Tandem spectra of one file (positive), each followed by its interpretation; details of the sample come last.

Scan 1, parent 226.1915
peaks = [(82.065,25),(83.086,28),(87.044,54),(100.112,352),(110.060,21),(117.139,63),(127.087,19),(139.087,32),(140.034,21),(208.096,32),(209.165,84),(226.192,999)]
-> Likely formula C12H23N3O ([M+H]+, ion C12H24N3O+). Estimated probability 0.88. Retention 2.2 min.
Peak assignments: m/z 82.065 C5H8N+ loss of C7H16N2O; m/z 83.086 C6H11+ loss of C6H13N3O; m/z 100.112 C6H14N+ loss of C6H10N2O; m/z 110.060 C6H8NO+ loss of C6H16N2; m/z 117.139 C6H17N2+ loss of C6H7NO; m/z 127.087 C6H11N2O+ loss of C6H13N; m/z 139.087 C7H11N2O+ loss of C5H13N; m/z 209.165 C12H21N2O+ loss of NH3; m/z 226.192 C12H24N3O+ (precursor)

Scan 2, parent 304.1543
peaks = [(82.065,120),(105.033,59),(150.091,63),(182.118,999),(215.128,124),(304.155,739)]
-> [M+H]+ of C17H21NO4. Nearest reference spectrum Cocaine, COC(=O)C1C(OC(=O)c2ccccc2)CC2CCC1N2C; the fit is partial, so an isomer is as likely. (Benzene and substituted derivatives). Retention 5.0 min.
Peak assignments: m/z 82.065 C5H8N+; m/z 105.033 C7H5O+ loss of C10H17NO3; m/z 150.091 C9H12NO+ loss of C8H10O3; m/z 182.118 C10H16NO2+ loss of C7H6O2; m/z 304.155 C17H22NO4+ (precursor)

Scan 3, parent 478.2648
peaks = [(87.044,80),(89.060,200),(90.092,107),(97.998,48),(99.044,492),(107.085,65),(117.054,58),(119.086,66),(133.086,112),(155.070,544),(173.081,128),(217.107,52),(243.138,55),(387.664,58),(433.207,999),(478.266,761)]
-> Formula only (level 4): ion C22H40NO10+; adduct uncertain. Retention 7.6 min.
Peak assignments: m/z 87.044 C4H7O2+; m/z 89.060 C4H9O2+; m/z 99.044 C5H7O2+; m/z 107.085 C8H11+; m/z 117.054 C5H9O3+; m/z 119.086 C9H11+; m/z 133.086 C6H13O3+; m/z 155.070 C8H11O3+; m/z 173.081 C8H13O4+; m/z 217.107 C10H17O5+; m/z 243.138 C16H19O2+; m/z 433.207 C20H33O10+ loss of C2H7N; m/z 478.266 C22H40NO10+ (precursor)

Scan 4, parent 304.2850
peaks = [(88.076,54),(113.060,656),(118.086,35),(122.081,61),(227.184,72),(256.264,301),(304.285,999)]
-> Composition C17H38NO3+; not identified further. Likely class: Organonitrogen compounds. Estimated probability 0.99. Retention 9.2 min.
Peak assignments: m/z 88.076 C4H10NO+; m/z 113.060 C6H9O2+ loss of C11H29NO; m/z 118.086 C5H12NO2+ loss of C12H26O; m/z 122.081 C4H12NO3+ loss of C13H26; m/z 256.264 C16H34NO+ loss of CH4O2; m/z 304.285 C17H38NO3+ (precursor)

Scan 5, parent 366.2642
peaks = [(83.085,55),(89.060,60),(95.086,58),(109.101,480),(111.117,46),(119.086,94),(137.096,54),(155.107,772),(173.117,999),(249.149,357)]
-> Best ion formula, uncertain: C21H36NO4+. Estimated probability 0.83. Retention 11.0 min.
Peak assignments: m/z 83.085 C6H11+; m/z 95.086 C7H11+; m/z 109.101 C8H13+; m/z 111.117 C8H15+; m/z 119.086 C9H11+; m/z 137.096 C9H13O+; m/z 155.107 C9H15O2+; m/z 173.117 C9H17O3+ loss of C12H19NO; m/z 249.149 C15H21O3+ loss of C6H15NO

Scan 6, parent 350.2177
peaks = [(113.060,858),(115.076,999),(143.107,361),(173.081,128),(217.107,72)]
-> Likely formula C16H28O7 ([M+NH4]+, ion C16H32NO7+). Estimated probability 0.86. Retention 8.9 min.
Chance of each structure for C16H28O7 [M+NH4]+: 6-[2-(2-hexanoyloxyethoxy)ethoxy]-6-oxohexanoic acid, CCCCCC(=O)OCCOCCOC(=O)CCCCC(=O)O (10%); none of these (90%)
Peak assignments: m/z 113.060 C6H9O2+; m/z 115.076 C6H11O2+; m/z 143.107 C8H15O2+; m/z 173.081 C8H13O4+ loss of C8H19NO3; m/z 217.107 C10H17O5+ loss of C6H15NO2

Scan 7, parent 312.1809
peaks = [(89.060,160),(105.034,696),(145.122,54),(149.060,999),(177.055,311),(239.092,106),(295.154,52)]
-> Composition C16H26NO5+; not identified further. Likely class: Benzene and substituted derivatives. Estimated probability 1.00. Retention 10.1 min.
Peak assignments: m/z 89.060 C4H9O2+; m/z 105.034 C7H5O+; m/z 145.122 C8H17O2+ loss of C8H9NO3; m/z 149.060 C9H9O2+ loss of C7H17NO3; m/z 239.092 C12H15O5+ loss of C4H11N; m/z 295.154 C16H23O5+ loss of NH3

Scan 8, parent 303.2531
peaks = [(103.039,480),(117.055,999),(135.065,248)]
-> Likely formula C17H34O4 ([M+H]+, ion C17H35O4+). Estimated probability 0.98. Retention 11.3 min.
Peak assignments: m/z 103.039 C4H7O3+; m/z 117.055 C5H9O3+ loss of C12H26O; m/z 135.065 C5H11O4+ loss of C12H24

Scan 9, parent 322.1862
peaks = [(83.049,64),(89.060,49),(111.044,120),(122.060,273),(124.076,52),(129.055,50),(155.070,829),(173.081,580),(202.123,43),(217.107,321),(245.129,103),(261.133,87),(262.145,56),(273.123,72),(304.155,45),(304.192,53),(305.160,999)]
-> Composition C14H28NO7+; not identified further. Estimated probability 1.00. Retention 5.7 min.
Peak assignments: m/z 83.049 C5H7O+; m/z 89.060 C4H9O2+; m/z 111.044 C6H7O2+; m/z 129.055 C6H9O3+ loss of C8H19NO4; m/z 155.070 C8H11O3+ loss of C6H17NO4; m/z 173.081 C8H13O4+ loss of C6H15NO3; m/z 202.123 C13H16NO+ loss of CH12O6; m/z 217.107 C10H17O5+ loss of C4H11NO2; m/z 261.133 C12H21O6+ loss of C2H7NO; m/z 305.160 C14H25O7+ loss of NH3

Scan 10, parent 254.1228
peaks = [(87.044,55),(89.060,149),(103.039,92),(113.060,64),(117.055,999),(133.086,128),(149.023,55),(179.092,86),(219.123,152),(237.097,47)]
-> Likely formula C9H16O7 ([M+NH4]+, ion C9H20NO7+). Likely class: Carboxylic acids and derivatives. Estimated probability 0.96. Retention 3.1 min.
Peak assignments: m/z 87.044 C4H7O2+ loss of C5H13NO5; m/z 89.060 C4H9O2+ loss of C5H11NO5; m/z 103.039 C4H7O3+ loss of C5H13NO4; m/z 113.060 C6H9O2+ loss of C3H11NO5; m/z 117.055 C5H9O3+ loss of C4H11NO4; m/z 133.086 C6H13O3+ loss of C3H7NO4; m/z 179.092 C7H15O5+ loss of C2H5NO2; m/z 237.097 C9H17O7+ loss of NH3

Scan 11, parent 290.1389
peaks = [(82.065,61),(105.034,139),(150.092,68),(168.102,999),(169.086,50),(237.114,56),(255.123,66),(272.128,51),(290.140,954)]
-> Likely formula C16H19NO4 ([M+H]+, ion C16H20NO4+). Estimated probability 0.98. Retention 4.1 min.
Chance of each structure for C16H19NO4 [M+H]+: Benzoylecgonine, CN1C2CCC1C(C(=O)O)C(OC(=O)c1ccccc1)C2 (23%); none of these (77%)
Peak assignments: m/z 82.065 C5H8N+; m/z 105.034 C7H5O+ loss of C9H15NO3; m/z 150.092 C9H12NO+ loss of C7H8O3; m/z 168.102 C9H14NO2+ loss of C7H6O2; m/z 169.086 C9H13O3+ loss of C7H7NO; m/z 272.128 C16H18NO3+ loss of H2O; m/z 290.140 C16H20NO4+ (precursor)

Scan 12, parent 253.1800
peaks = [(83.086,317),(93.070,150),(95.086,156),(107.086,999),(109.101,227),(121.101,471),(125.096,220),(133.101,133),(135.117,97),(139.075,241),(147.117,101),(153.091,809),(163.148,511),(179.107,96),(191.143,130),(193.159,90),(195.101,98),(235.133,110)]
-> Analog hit: 2-(6-hydroxy-6-methyloctyl)-2H-furan-5-one | CCC(C)(O)CCCCCC1C=CC(=O)O1 | [M+H-H2O]+ | delta +44.0262 | +C2H4O. That gives C15H25O3+. The link is tentative. Retention 5.6 min.
Peak assignments: m/z 83.086 C6H11+ loss of C9H14O3; m/z 93.070 C7H9+ loss of C8H16O3; m/z 95.086 C7H11+ loss of C8H14O3; m/z 107.086 C8H11+ loss of C7H14O3; m/z 109.101 C8H13+ loss of C7H12O3; m/z 121.101 C9H13+ loss of C6H12O3; m/z 125.096 C8H13O+ loss of C7H12O2; m/z 133.101 C10H13+ loss of C5H12O3; m/z 135.117 C10H15+ loss of C5H10O3; m/z 139.075 C8H11O2+ loss of C7H14O; m/z 147.117 C11H15+ loss of C4H10O3; m/z 153.091 C9H13O2+ loss of C6H12O; m/z 163.148 C12H19+ loss of C3H6O3; m/z 179.107 C11H15O2+ loss of C4H10O; m/z 191.143 C13H19O+ loss of C2H6O2; m/z 193.159 C13H21O+ loss of C2H4O2

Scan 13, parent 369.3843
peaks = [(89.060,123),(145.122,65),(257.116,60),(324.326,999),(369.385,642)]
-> Likely formula C23H48N2O ([M+H]+, ion C23H49N2O+). Likely class: Fatty Acyls. Estimated probability 0.98. Retention 10.6 min.
Chance of each structure for C23H48N2O [M+H]+: Stearamidopropyl dimethylamine, CCCCCCCCCCCCCCCCCC(=O)NCCCN(C)C (38%); N-[3-(dimethylamino)propyl]-16-methylheptadecanamide, CC(C)CCCCCCCCCCCCCCC(=O)NCCCN(C)C (4%); none of these (58%)
Peak assignments: m/z 324.326 C21H42NO+ loss of C2H7N; m/z 369.385 C23H49N2O+ (precursor)

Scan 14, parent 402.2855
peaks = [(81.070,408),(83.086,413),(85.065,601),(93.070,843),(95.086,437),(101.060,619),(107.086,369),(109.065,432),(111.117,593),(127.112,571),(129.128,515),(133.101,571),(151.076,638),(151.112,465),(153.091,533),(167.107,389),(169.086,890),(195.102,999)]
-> Likely formula C21H36O6 ([M+NH4]+, ion C21H40NO6+). Estimated probability 0.94. Retention 10.7 min.
Peak assignments: m/z 81.070 C6H9+; m/z 83.086 C6H11+; m/z 85.065 C5H9O+; m/z 93.070 C7H9+; m/z 95.086 C7H11+; m/z 101.060 C5H9O2+; m/z 107.086 C8H11+; m/z 109.065 C7H9O+; m/z 111.117 C8H15+; m/z 127.112 C8H15O+; m/z 129.128 C8H17O+; m/z 133.101 C10H13+; m/z 151.076 C9H11O2+; m/z 151.112 C10H15O+; m/z 153.091 C9H13O2+; m/z 167.107 C10H15O2+; m/z 169.086 C9H13O3+; m/z 195.102 C11H15O3+

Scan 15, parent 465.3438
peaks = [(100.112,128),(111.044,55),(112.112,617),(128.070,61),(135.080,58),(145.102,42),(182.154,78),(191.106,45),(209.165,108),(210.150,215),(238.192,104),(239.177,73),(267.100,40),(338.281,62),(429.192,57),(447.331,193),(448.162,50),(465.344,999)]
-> Composition C25H45N4O4+; not identified further. Estimated probability 0.97. Retention 5.5 min.
Peak assignments: m/z 100.112 C6H14N+; m/z 111.044 C6H7O2+; m/z 112.112 C7H14N+; m/z 128.070 C6H10NO2+; m/z 135.080 C9H11O+; m/z 145.102 C11H13+; m/z 182.154 C11H20NO+; m/z 209.165 C12H21N2O+; m/z 210.150 C12H20NO2+; m/z 238.192 C13H24N3O+; m/z 338.281 C19H36N3O2+ loss of C6H9NO2; m/z 465.344 C25H45N4O4+ (precursor)

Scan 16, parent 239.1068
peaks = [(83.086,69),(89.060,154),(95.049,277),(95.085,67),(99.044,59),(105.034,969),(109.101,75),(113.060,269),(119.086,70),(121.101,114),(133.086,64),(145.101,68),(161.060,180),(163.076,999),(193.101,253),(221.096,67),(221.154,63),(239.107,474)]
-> Composition C16H15O2+; not identified further. Estimated probability 1.00. Retention 10.9 min.
Peak assignments: m/z 95.049 C6H7O+ loss of C10H8O; m/z 99.044 C5H7O2+ loss of C11H8; m/z 105.034 C7H5O+ loss of C9H10O; m/z 113.060 C6H9O2+ loss of C10H6; m/z 119.086 C9H11+ loss of C7H4O2; m/z 161.060 C10H9O2+ loss of C6H6; m/z 163.076 C10H11O2+ loss of C6H4; m/z 193.101 C15H13+ loss of CH2O2; m/z 221.096 C16H13O+ loss of H2O; m/z 239.107 C16H15O2+ (precursor)

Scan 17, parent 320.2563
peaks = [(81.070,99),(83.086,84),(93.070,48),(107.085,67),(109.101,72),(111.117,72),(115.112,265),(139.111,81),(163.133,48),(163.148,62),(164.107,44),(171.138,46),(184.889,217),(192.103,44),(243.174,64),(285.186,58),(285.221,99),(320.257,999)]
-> Composition C18H35NNaO2+; not identified further. Another ion of the same compound would help confirm this. Estimated probability 0.98. Retention 10.6 min.
Peak assignments: m/z 81.070 C6H9+; m/z 83.086 C6H11+; m/z 93.070 C7H9+; m/z 107.085 C8H11+; m/z 109.101 C8H13+; m/z 111.117 C8H15+; m/z 115.112 C7H15O+; m/z 139.111 C9H15O+ loss of C9H20NNaO; m/z 163.148 C12H19+ loss of C6H16NNaO2; m/z 171.138 C10H19O2+ loss of C8H16NNa; m/z 320.257 C18H35NNaO2+ (precursor)

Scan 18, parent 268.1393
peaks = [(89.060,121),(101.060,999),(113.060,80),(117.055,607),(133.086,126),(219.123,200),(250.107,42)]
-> Likely formula C10H18O7 ([M+NH4]+, ion C10H22NO7+). Estimated probability 0.94. Retention 4.2 min.
Peak assignments: m/z 89.060 C4H9O2+ loss of C6H13NO5; m/z 101.060 C5H9O2+ loss of C5H13NO5; m/z 113.060 C6H9O2+ loss of C4H13NO5; m/z 117.055 C5H9O3+ loss of C5H13NO4; m/z 133.086 C6H13O3+ loss of C4H9NO4

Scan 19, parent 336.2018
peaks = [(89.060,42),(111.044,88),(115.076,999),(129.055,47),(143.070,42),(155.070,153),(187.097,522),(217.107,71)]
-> Likely formula C15H26O7 ([M+NH4]+, ion C15H30NO7+). Estimated probability 0.98. Retention 8.8 min.
Chance of each structure for C15H26O7 [M+NH4]+: 6-O-[2-(2-butanoyloxyethoxy)ethyl] 1-O-methyl hexanedioate, CCCC(=O)OCCOCCOC(=O)CCCCC(=O)OC (36%); none of these (64%)
Peak assignments: m/z 89.060 C4H9O2+; m/z 111.044 C6H7O2+; m/z 115.076 C6H11O2+; m/z 129.055 C6H9O3+; m/z 143.070 C7H11O3+ loss of C8H19NO4; m/z 155.070 C8H11O3+ loss of C7H19NO4; m/z 187.097 C9H15O4+ loss of C6H15NO3; m/z 217.107 C10H17O5+ loss of C5H13NO2

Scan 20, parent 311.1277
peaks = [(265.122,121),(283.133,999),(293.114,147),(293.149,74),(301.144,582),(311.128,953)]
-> Composition C19H19O4+; not identified further. Estimated probability 0.98. Retention 3.0 min.
Peak assignments: m/z 265.122 C18H17O2+ loss of CH2O2; m/z 283.133 C18H19O3+ loss of CO; m/z 311.128 C19H19O4+ (precursor)

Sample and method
Source given for the study: environmental samples
Acquired on: Q Exactive
Study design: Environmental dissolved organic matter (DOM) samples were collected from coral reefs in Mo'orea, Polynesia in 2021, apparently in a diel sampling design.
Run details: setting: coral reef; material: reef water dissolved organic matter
Study: Moorea2021 Diel PearlJam Recharge
MassIVE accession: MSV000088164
